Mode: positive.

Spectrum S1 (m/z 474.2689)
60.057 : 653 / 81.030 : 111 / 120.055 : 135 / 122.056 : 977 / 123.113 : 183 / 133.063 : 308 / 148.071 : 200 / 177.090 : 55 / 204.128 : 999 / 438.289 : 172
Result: Not annotated. Eluted at 1182 s.

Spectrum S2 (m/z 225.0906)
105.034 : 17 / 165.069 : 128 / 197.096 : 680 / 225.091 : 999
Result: Composition C15H13O2+; not identified further. Eluted at 1199 s.
Candidates for C15H14O3 [M+H-H2O]+, with the chance of each: 0.49 methyl 2-hydroxy-2,2-diphenylacetate, COC(=O)C(O)(c1ccccc1)c1ccccc1; 0.51 none of these
Fragment ions: 225.091 = precursor; 197.096 = C14H13O+; 165.069 = C13H9+

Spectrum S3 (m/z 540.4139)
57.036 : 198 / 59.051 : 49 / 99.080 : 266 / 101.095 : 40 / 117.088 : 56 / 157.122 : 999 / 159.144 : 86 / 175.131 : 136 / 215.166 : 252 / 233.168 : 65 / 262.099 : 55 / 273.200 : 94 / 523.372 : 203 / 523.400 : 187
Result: Composition C27H58NO9+; not identified further. Eluted at 1210 s.
Fragment ions: 175.131 = C9H19O3+; 157.122 = C9H17O2+; 101.095 = C6H13O+; 99.080 = C6H11O+; 59.051 = C3H7O+

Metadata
Source: Aspergillus sydowii
Acquired on: TripleTOF 5600
Study design: Aspergillus sydowii was grown at optimal (1 M) and saturated (5.13 M) NaCl to study the metabolome under hypersaline stress. Culture supernatants were compared with their matching salt media controls without the fungus.
Preparation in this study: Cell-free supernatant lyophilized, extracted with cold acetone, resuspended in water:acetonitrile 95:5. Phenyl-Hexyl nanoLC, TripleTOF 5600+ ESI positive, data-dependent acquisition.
Material: culture supernatant
Treatment: 1 M NaCl (optimal)
Strain: EXF-12860
Time: 4 days
Method: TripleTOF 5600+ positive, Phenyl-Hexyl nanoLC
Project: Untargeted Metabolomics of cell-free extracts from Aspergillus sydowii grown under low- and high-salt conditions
Keywords: untargeted metabolomics, exometabolome, aspergillus
